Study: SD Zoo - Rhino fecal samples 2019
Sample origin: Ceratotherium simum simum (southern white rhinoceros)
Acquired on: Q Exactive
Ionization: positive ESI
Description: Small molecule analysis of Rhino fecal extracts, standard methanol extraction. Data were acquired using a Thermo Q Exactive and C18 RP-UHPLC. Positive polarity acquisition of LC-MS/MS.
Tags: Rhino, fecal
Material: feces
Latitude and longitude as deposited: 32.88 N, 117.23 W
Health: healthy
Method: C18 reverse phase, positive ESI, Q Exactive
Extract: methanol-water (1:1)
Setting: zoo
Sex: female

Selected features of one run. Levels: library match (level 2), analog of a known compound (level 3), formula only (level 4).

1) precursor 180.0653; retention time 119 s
    87.0440|96
    94.0651|999 <C6H8N+ (loss of C3H2O3)>
    121.0650|63
    134.0604|66 <C8H8NO+ (loss of CH2O2)>
    136.0752|158 <C8H10NO+ (loss of CO2)>
    137.0968|59
    138.0550|119 <C7H8NO2+ (loss of C2H2O)>
    162.0549|108 <C9H8NO2+ (loss of H2O)>
    174.9844|92
    180.0651|587 <C9H10NO3+ precursor>
Neutral formula C9H9NO3 ([M+H]+); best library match 4-Acetamidobenzoic acid, SMILES CC(=O)Nc1ccc(C(=O)O)cc1. No standard was run, so an isomer is possible. Class: Benzenoids / Benzene and substituted derivatives.

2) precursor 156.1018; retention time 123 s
    55.0546|40 <C4H7+>
    67.0545|284 <C5H7+ (loss of C3H7NO2)>
    72.9373|78
    74.0966|83 <C4H12N+ (loss of C4H2O2)>
    93.0699|103 <C7H9+ (loss of CH5NO2)>
    95.0854|295 <C7H11+ (loss of CH3NO2)>
    111.0803|98 <C7H11O+ (loss of CH3NO)>
    113.9635|78
    115.9641|103
    130.0627|70
    139.0751|999 <C8H11O2+ (loss of NH3)>
    140.0785|62
    156.1017|204 <C8H14NO2+ precursor>
Composition C8H14NO2+; not identified further.

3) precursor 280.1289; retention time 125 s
    70.0652|26 <C4H8N+>
    83.0604|159 <C4H7N2+>
    119.0601|52 <C7H7N2+>
    149.0231|29 <C8H5O3+>
    149.0709|152 <C8H9N2O+>
    150.0555|104 <C8H8NO2+>
    152.0704|93 <C8H10NO2+>
    154.0866|120 <C8H12NO2+>
    165.0657|629 <C8H9N2O2+>
    167.0815|56 <C8H11N2O2+>
    236.1392|237 <C12H18N3O2+ (loss of CO2)>
    280.1287|999 <C13H18N3O4+ precursor>
Formula C13H17N3O4 ([M+H]+), rings plus double bonds: 7. No structure assigned.

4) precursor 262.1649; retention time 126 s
    57.0859|50
    64.9775|62
    69.9605|53
    116.0704|188 <C5H10NO2+>
    120.0807|179 <C8H10N+>
    166.1234|98 <C10H16NO+ (loss of C2H8O4)>
    182.1536|116 <C11H20NO+ (loss of CH4O4)>
    184.1331|999 <C10H18NO2+ (loss of C2H6O3)>
    185.1354|77
    202.1446|81 <C10H20NO3+ (loss of C2H4O2)>
    226.1438|187 <C12H20NO3+ (loss of 2 H2O)>
    262.1635|346 <C12H24NO5+ precursor>
Ion C12H24NO5+, likely [M+H]+ of C12H23NO5; structure open.

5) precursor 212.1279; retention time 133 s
    55.0548|120 <C4H7+>
    64.9953|55
    83.0492|68 <C5H7O+>
    84.9598|202
    101.0596|277 <C5H9O2+>
    105.1363|54
    112.0756|999 <C6H10NO+>
    145.0572|59
    166.1224|367 <C10H16NO+ (loss of CH2O2)>
    194.1173|605 <C11H16NO2+ (loss of H2O)>
    212.1289|355 <C11H18NO3+ precursor>
Composition C11H18NO3+; not identified further.

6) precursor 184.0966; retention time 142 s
    110.0600|183 <C6H8NO+ (loss of C3H6O2)>
    122.0963|77 <C8H12N+ (loss of CH2O3)>
    123.0801|49 <C8H11O+ (loss of CH3NO2)>
    124.0756|999 <C7H10NO+ (loss of C2H4O2)>
    138.0912|280 <C8H12NO+ (loss of CH2O2)>
    141.0203|43
    150.0254|114
    166.0859|288 <C9H12NO2+ (loss of H2O)>
    167.0902|43
    184.0966|703 <C9H14NO3+ precursor>
Ion C9H14NO3+, likely [M+H]+ of C9H13NO3; structure open.
Ranked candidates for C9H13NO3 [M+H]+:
  0.07 CC1(C)OC(=O)C2C(=O)NCCC21
  0.04 O=C(O)CC12CCCN1C(=O)CC2 (in silico)
  0.89 not listed

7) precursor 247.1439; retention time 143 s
    55.0545|48 <C4H7+>
    124.0866|96
    130.0643|60 <C9H8N+>
    147.0916|109 <C9H11N2+>
    150.8230|51
    156.1376|50
    186.1483|131
    229.1330|202 <C14H17N2O+ (loss of H2O)>
    247.1438|999 <C14H19N2O2+ precursor>
Composition C14H19N2O2+; not identified further.

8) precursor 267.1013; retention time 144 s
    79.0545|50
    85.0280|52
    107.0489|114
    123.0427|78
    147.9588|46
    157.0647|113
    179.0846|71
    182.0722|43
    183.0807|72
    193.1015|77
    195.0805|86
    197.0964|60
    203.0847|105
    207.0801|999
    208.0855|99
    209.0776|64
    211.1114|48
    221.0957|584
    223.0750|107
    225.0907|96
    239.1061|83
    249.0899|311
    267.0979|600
Unknown.

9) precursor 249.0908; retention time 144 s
    151.1610|50
    203.0848|86 <C16H11+ (loss of CH2O2)>
    207.0801|876 <C15H11O+ (loss of C2H2O)>
    221.0966|214 <C16H13O+ (loss of CO)>
    231.0802|238 <C17H11O+ (loss of H2O)>
    249.0894|999 <C17H13O2+ precursor>
Composition C17H13O2+; not identified further.

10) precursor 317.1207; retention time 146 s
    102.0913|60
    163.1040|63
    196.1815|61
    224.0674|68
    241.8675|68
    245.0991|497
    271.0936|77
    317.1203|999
Unassigned.

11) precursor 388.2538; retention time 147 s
    71.0693|55
    87.0440|54 <C4H7O2+>
    89.0597|999 <C4H9O2+>
    131.0466|59
    133.0855|528 <C6H13O3+>
    177.1117|129 <C8H17O4+>
    217.2200|60
    371.2267|104 <C16H35O9+ (loss of NH3)>
Octaethylene glycol, OCCOCCOCCOCCOCCOCCOCCOCCO; C16H34O9, [M+NH4]+. No standard was run.
Ranked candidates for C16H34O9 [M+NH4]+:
  0.90 Octaethylene glycol, OCCOCCOCCOCCOCCOCCOCCOCCO
  0.10 not listed

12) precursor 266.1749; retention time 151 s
    66.0346|24 <C4H4N+>
    100.0756|194 <C5H10NO+>
    107.0492|27 <C7H7O+>
    194.8718|33
    204.1382|89 <C13H18NO+ (loss of C2H6O2)>
    207.0800|40
    249.1098|37
    266.1748|999 <C15H24NO3+ precursor>
Composition C15H24NO3+; not identified further.
